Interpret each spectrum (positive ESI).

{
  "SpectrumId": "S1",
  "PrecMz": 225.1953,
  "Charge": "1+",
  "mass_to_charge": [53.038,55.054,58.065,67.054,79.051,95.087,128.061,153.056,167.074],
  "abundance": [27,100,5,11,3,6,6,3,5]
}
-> Likely formula C13H24N2O ([M+H]+, ion C13H25N2O+). Estimated probability 0.91. tR 118 s.
Peaks:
- 53.038: C4H5+
- 55.054: C4H7+
- 58.065: C3H8N+
- 67.054: C5H7+
- 95.087: C7H11+
Structure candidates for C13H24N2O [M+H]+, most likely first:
- Dicyclohexylurea, O=C(NC1CCCCC1)NC1CCCCC1 0.30
- not listed 0.70

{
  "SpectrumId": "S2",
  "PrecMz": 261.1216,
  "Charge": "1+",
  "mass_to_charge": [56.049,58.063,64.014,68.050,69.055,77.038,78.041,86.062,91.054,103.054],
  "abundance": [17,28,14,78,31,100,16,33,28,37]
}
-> Likely formula C14H16N2O3 ([M+H]+, ion C14H17N2O3+). Estimated probability 0.95. tR 64 s.
Peaks:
- 56.049: C3H6N+
- 68.050: C4H6N+
- 77.038: C6H5+
- 91.054: C7H7+
- 103.054: C8H7+
Structure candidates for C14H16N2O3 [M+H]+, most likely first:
- cyclo(Phe-4-Hyp), O=C1C(Cc2ccccc2)N=C(O)C2CC(O)CN12 0.33
- cyclo(-L-Phe-D-6-Hyp), O=C1C(Cc2ccccc2)N=C(O)C2(O)CCCN12 0.07
- CC12CCC(=O)N1C(Cc1ccccc1)C(=O)N2O 0.06
- O=C1NC(Cc2ccccc2)C(=O)N2CCC(O)C12 0.05
- not listed 0.49

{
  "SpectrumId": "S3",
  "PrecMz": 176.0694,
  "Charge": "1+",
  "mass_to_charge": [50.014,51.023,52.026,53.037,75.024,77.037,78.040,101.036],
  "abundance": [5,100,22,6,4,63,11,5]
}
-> Ion formula C10H10NO2+; adduct and structure open. Estimated probability 1.00. tR 55 s.
Peaks:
- 51.023: C4H3+
- 53.037: C4H5+
- 77.037: C6H5+ (loss of C4H5NO2)

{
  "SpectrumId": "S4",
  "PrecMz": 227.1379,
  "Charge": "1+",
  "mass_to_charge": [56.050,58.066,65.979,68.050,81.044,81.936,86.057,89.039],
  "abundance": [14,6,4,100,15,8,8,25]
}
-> Likely formula C11H18N2O3 ([M+H]+, ion C11H19N2O3+). Estimated probability 0.93. tR 58 s.
Peaks:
- 56.050: C3H6N+
- 58.066: C3H8N+
- 68.050: C4H6N+
- 81.044: C4H5N2+
- 89.039: C7H5+
Structure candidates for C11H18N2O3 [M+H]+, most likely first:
- CC(C)CC1NC(=O)C2C(O)CCN2C1=O 0.10
- cyclo(L-Leu-L-4-Hyp), CC(C)CC1NC(=O)C2CC(O)CN2C1=O 0.09
- CCC(C)C1NC(=O)C2C(O)CCN2C1=O 0.06
- CCC(C)C1NC(=O)C2CC(O)CN2C1=O 0.04
- not listed 0.71

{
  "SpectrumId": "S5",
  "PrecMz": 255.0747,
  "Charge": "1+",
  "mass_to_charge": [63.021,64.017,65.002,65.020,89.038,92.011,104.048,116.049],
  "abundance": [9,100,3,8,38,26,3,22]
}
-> Unassigned. tR 89 s.

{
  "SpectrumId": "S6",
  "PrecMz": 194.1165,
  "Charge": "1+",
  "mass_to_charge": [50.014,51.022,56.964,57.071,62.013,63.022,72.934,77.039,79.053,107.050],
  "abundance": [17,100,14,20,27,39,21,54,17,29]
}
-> Ion formula C11H16NO2+; adduct and structure open. Estimated probability 1.00. tR 17 s.
Peaks:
- 51.022: C4H3+
- 57.071: C4H9+
- 63.022: C5H3+
- 77.039: C6H5+
- 79.053: C6H7+
- 107.050: C7H7O+ (loss of C4H9NO)

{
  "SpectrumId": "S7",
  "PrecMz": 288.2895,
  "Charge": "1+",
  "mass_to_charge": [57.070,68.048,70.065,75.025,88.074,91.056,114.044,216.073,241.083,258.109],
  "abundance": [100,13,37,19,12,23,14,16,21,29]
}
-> Ion formula C17H38NO2+; adduct and structure open. Estimated probability 0.94. tR 118 s.
Peaks:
- 57.070: C4H9+

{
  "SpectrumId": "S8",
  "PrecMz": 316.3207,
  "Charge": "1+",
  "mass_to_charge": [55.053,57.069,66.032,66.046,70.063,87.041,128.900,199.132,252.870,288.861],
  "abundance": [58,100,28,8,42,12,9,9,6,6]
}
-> Ion formula C19H42NO2+; adduct and structure open. Estimated probability 0.96. tR 136 s.
Peaks:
- 55.053: C4H7+
- 57.069: C4H9+

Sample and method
Sample origin: Antarctic bacteria
MS platform: Agilent QTOF
Study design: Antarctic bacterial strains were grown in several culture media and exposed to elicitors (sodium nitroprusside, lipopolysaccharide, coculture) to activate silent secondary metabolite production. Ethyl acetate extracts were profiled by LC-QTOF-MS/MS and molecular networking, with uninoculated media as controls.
Medium: CGA
Dataset: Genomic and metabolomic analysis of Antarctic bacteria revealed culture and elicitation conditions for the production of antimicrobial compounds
